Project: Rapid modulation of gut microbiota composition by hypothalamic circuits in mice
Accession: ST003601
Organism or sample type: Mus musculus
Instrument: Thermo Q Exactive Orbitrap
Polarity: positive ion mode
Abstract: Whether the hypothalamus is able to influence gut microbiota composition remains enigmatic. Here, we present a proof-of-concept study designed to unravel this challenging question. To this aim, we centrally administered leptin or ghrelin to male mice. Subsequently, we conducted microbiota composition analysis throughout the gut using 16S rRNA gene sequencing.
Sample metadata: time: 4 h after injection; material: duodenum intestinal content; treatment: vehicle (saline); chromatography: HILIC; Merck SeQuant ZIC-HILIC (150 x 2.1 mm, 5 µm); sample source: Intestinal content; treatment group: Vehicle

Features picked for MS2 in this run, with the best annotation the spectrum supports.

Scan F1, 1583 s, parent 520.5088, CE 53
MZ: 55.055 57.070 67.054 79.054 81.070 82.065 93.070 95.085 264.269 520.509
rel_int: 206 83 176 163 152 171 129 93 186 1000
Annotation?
[M+H-H2O]+ of Cer 18:1;O2/16:0, C34H67NO3 (rule-based lipid annotation).
Peaks: 55.055: C4H7+; 57.070: C4H9+; 67.054: C5H7+; 79.054: C6H7+; 81.070: C6H9+; 82.065: C5H8N+; 93.070: C7H9+; 95.085: C7H11+; 264.269: C18H34N+; 520.509: C34H66NO2+ precursor

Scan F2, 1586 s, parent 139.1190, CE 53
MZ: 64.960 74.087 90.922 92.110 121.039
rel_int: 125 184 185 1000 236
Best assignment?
Unassigned.

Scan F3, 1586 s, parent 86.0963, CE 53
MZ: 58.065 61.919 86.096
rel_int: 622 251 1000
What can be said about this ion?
The ion is C5H12N+. Another ion of the same compound would help confirm this. Confidence 0.98.
Peaks: 58.065: C3H8N+; 86.096: C5H12N+ precursor

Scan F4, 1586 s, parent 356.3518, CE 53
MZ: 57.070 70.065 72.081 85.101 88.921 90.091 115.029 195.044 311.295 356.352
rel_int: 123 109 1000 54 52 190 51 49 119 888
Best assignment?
C22H46NO2+; most likely C22H45NO2 as [M+H]+. No structure assigned. Likely class: Fatty Acyls. Confidence 0.97.
Peaks: 57.070: C4H9+; 70.065: C4H8N+; 72.081: C4H10N+; 85.101: C6H13+; 90.091: C4H12NO+; 311.295: C20H39O2+; 356.352: C22H46NO2+ precursor
Possible structures for C22H45NO2 [M+H]+ (probability): 2-(dimethylamino)ethyl octadecanoate, CCCCCCCCCCCCCCCCCC(=O)OCCN(C)C 0.28; 1-(dimethylamino)ethyl octadecanoate, CCCCCCCCCCCCCCCCCC(=O)OC(C)N(C)C 0.04; other 0.68

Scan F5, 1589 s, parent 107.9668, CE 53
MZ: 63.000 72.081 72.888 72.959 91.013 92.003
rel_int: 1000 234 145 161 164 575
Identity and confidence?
No confident match or formula.

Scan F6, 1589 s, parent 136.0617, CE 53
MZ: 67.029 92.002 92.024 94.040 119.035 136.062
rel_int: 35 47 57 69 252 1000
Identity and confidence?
The ion is C5H6N5+. Confidence 1.00.
Peaks: 67.029: C3H3N2+; 92.024: C4H2N3+; 94.040: C4H4N3+; 119.035: C5H3N4+; 136.062: C5H6N5+ precursor

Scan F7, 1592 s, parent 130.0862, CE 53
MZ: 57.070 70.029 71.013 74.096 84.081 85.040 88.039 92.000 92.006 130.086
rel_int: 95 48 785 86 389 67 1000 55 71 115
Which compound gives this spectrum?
C6H12NO2+; most likely C6H11NO2 as [M+H]+. No structure assigned. Confidence 0.94.
Peaks: 57.070: C4H9+; 70.029: C3H4NO+; 71.013: C3H3O2+; 74.096: C4H12N+; 84.081: C5H10N+; 88.039: C3H6NO2+; 130.086: C6H12NO2+ precursor
Possible structures for C6H11NO2 [M+H]+ (probability): CC(C)NC(=O)C=CO (in silico) 0.09; 3-propoxyprop-2-enamide, CCCOC=CC(N)=O 0.03; 3-hydroxy-N-propylprop-2-enamide, CCCNC(=O)C=CO 0.03; other 0.85

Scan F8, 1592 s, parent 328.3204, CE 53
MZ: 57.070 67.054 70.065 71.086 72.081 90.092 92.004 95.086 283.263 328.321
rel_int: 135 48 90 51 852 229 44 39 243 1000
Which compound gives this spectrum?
C20H42NO2+; most likely C20H41NO2 as [M+H]+. No structure assigned. Likely class: Fatty Acyls. Confidence 0.97.
Peaks: 57.070: C4H9+; 67.054: C5H7+; 70.065: C4H8N+; 71.086: C5H11+; 72.081: C4H10N+; 90.092: C4H12NO+; 95.086: C7H11+; 283.263: C18H35O2+; 328.321: C20H42NO2+ precursor
Possible structures for C20H41NO2 [M+H]+ (probability): 2-(dimethylamino)ethyl hexadecanoate, CCCCCCCCCCCCCCCC(=O)OCCN(C)C 0.16; 1-(dimethylamino)ethyl hexadecanoate, CCCCCCCCCCCCCCCC(=O)OC(C)N(C)C 0.09; other 0.75

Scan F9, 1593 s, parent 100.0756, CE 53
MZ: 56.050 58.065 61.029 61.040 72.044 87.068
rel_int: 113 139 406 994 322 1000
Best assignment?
The ion is C5H10NO+. Confidence 0.90.
Peaks: 56.050: C3H6N+; 58.065: C3H8N+; 72.044: C3H6NO+

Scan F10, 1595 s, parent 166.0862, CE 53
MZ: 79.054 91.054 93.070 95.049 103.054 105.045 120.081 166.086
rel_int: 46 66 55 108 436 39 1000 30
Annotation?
C9H11NO2, seen as [M+H]+. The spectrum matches Phenylalanine, C(c1ccccc1)C(N)C(=O)O (MSI level 2).
Peaks: 79.054: C6H7+ from *c1ccccc1; 91.054: C7H7+ benzyl/tropylium; 93.070: C7H9+ from *Cc1ccccc1; 95.049: C6H7O+; 103.054: C8H7+; 120.081: C8H10N+ phenylalanine immonium; 166.086: C9H12NO2+ precursor

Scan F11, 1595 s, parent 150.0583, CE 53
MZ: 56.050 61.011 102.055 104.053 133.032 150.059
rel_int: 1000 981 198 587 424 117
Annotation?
Neutral formula C5H11NO2S ([M+H]+); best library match Methionine, SMILES CSCCC(N)C(=O)O. A positional isomer or stereoisomer could give the same spectrum. Compound class: Carboxylic acids and derivatives.
Peaks: 56.050: C3H6N+; 61.011: C2H5S+; 102.055: C4H8NO2+; 104.053: C4H10NS+; 133.032: C5H9O2S+; 150.059: C5H12NO2S+ precursor

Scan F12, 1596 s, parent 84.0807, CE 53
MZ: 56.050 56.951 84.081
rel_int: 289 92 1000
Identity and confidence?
The ion is C5H10N+. May be an in-source fragment. Confidence 1.00.
Peaks: 56.050: C3H6N+; 84.081: C5H10N+ precursor

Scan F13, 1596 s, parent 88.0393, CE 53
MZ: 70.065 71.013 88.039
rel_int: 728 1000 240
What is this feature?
The ion is C3H6NO2+. Confidence 0.99.
Peaks: 71.013: C3H3O2+; 88.039: C3H6NO2+ precursor

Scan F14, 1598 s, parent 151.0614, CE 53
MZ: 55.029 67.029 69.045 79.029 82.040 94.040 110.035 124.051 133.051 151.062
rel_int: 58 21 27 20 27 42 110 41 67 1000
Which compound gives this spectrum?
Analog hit: Hypoxanthine | O=c1[nH]cnc2[nH]cnc12 | [M+H]+ | delta +14.0157 | +CH2. So [M+H]+ of C6H6N4O. The scaffold is a hypothesis.
Peaks: 55.029: C2H3N2+; 67.029: C3H3N2+; 69.045: C3H5N2+; 79.029: C4H3N2+; 82.040: C3H4N3+; 94.040: C4H4N3+; 110.035: C4H4N3O+; 124.051: C5H6N3O+; 133.051: C6H5N4+; 151.062: C6H7N4O+ precursor

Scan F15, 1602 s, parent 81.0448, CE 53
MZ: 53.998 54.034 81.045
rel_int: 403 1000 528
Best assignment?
C4H5N2+; most likely C4H4N2 as [M+H]+. No structure assigned. Confidence 0.90.
Peaks: 54.034: C3H4N+; 81.045: C4H5N2+ precursor
Possible structures for C4H4N2 [M+H]+ (probability): Pyrimidine, c1cncnc1 0.30; Pyrazine, c1cnccn1 0.17; Succinonitrile, N#CCCC#N 0.09; Pyridazine, c1ccnnc1 0.08; cyclobut-3-ene-1,2-diimine, N=c1ccc1=N 0.06; other 0.30

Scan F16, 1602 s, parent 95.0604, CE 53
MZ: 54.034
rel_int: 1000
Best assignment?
The ion is C5H7N2+. Confidence 1.00.
Peaks: 54.034: C3H4N+

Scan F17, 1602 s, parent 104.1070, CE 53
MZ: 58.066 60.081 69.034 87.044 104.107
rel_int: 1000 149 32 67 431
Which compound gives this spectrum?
The ion is C5H14NO+. Confidence 1.00.
Peaks: 58.066: C3H8N+; 60.081: C3H10N+; 104.107: C5H14NO+ precursor

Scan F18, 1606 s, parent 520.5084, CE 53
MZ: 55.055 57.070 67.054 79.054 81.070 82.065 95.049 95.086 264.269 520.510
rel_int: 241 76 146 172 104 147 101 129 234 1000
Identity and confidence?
Cer 18:1;O2/16:0, C34H67NO3, [M+H-H2O]+; ceramide by its class-specific fragments. Double-bond positions are not determined.
Peaks: 55.055: C4H7+; 57.070: C4H9+; 67.054: C5H7+; 79.054: C6H7+; 81.070: C6H9+; 82.065: C5H8N+; 95.049: C6H7O+; 95.086: C7H11+; 264.269: C18H34N+; 520.510: C34H66NO2+ precursor

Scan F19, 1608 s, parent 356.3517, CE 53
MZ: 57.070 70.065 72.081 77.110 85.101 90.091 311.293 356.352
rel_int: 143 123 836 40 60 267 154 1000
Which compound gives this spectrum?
C22H46NO2+; most likely C22H45NO2 as [M+H]+. No structure assigned. Confidence 0.99.
Peaks: 57.070: C4H9+; 70.065: C4H8N+; 72.081: C4H10N+; 85.101: C6H13+; 90.091: C4H12NO+; 356.352: C22H46NO2+ precursor
Possible structures for C22H45NO2 [M+H]+ (probability): 2-(dimethylamino)ethyl octadecanoate, CCCCCCCCCCCCCCCCCC(=O)OCCN(C)C 0.28; 1-(dimethylamino)ethyl octadecanoate, CCCCCCCCCCCCCCCCCC(=O)OC(C)N(C)C 0.04; other 0.68

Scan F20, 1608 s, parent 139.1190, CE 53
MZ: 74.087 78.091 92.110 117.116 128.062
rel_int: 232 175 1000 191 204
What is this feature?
No annotation.

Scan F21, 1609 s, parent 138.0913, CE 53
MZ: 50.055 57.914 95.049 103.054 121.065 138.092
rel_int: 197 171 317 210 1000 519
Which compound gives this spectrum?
The ion is C8H12NO+. Confidence 1.00.
Peaks: 95.049: C6H7O+; 103.054: C8H7+; 121.065: C8H9O+; 138.092: C8H12NO+ precursor

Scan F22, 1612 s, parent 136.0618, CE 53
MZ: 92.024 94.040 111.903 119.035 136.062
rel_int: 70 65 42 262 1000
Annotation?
The ion is C5H6N5+. Confidence 1.00.
Peaks: 92.024: C4H2N3+; 94.040: C4H4N3+; 119.035: C5H3N4+; 136.062: C5H6N5+ precursor

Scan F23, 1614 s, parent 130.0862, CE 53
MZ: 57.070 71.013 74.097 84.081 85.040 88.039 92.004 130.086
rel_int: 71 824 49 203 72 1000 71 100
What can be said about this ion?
C6H12NO2+; most likely C6H11NO2 as [M+H]+. No structure assigned. Confidence 0.95.
Peaks: 57.070: C4H9+; 71.013: C3H3O2+; 74.097: C4H12N+; 84.081: C5H10N+; 88.039: C3H6NO2+; 130.086: C6H12NO2+ precursor
Possible structures for C6H11NO2 [M+H]+ (probability): CC(C)NC(=O)C=CO (in silico) 0.09; 3-propoxyprop-2-enamide, CCCOC=CC(N)=O 0.03; 3-hydroxy-N-propylprop-2-enamide, CCCNC(=O)C=CO 0.03; other 0.85

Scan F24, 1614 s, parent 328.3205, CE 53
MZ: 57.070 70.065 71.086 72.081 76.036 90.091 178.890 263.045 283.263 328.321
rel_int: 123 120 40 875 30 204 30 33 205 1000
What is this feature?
C20H42NO2+; most likely C20H41NO2 as [M+H]+. No structure assigned. Confidence 0.97.
Peaks: 57.070: C4H9+; 70.065: C4H8N+; 71.086: C5H11+; 72.081: C4H10N+; 90.091: C4H12NO+; 283.263: C18H35O2+; 328.321: C20H42NO2+ precursor
Possible structures for C20H41NO2 [M+H]+ (probability): 2-(dimethylamino)ethyl hexadecanoate, CCCCCCCCCCCCCCCC(=O)OCCN(C)C 0.16; 1-(dimethylamino)ethyl hexadecanoate, CCCCCCCCCCCCCCCC(=O)OC(C)N(C)C 0.09; other 0.75

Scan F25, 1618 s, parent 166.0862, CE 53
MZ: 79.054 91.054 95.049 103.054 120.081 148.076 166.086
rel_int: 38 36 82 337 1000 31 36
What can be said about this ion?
Neutral formula C9H11NO2 ([M+H]+); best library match Phenylalanine, SMILES NC(Cc1ccccc1)C(=O)O.
Peaks: 79.054: C6H7+ from *c1ccccc1; 91.054: C7H7+ benzyl/tropylium; 95.049: C6H7O+; 103.054: C8H7+; 120.081: C8H10N+ phenylalanine immonium; 166.086: C9H12NO2+ precursor

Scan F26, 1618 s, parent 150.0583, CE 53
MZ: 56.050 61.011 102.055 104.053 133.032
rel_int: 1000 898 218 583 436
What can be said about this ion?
Neutral formula C5H11NO2S ([M+H]+); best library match Methionine, SMILES CSCCC(N)C(=O)O.
Peaks: 56.050: C3H6N+; 61.011: C2H5S+; 102.055: C4H8NO2+; 104.053: C4H10NS+; 133.032: C5H9O2S+

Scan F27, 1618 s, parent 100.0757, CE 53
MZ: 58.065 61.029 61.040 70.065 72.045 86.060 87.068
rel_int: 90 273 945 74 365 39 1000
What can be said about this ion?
The ion is C5H10NO+. Confidence 0.90.
Peaks: 58.065: C3H8N+; 70.065: C4H8N+; 72.045: C3H6NO+

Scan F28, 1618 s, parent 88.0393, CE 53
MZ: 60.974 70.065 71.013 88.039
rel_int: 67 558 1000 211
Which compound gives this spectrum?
The ion is C3H6NO2+. Confidence 1.00.
Peaks: 71.013: C3H3O2+; 88.039: C3H6NO2+ precursor

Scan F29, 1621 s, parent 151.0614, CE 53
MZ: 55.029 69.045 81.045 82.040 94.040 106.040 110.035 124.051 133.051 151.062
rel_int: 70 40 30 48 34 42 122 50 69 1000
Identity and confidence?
The ion is C6H7N4O+. Likely class: Imidazopyrimidines. Confidence 1.00.
Peaks: 55.029: C2H3N2+; 69.045: C3H5N2+; 81.045: C4H5N2+; 82.040: C3H4N3+; 94.040: C4H4N3+; 106.040: C5H4N3+; 110.035: C4H4N3O+; 124.051: C5H6N3O+; 133.051: C6H5N4+; 151.062: C6H7N4O+ precursor

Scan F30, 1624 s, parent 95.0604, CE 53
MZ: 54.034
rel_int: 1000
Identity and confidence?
The ion is C5H7N2+. Confidence 1.00.
Peaks: 54.034: C3H4N+
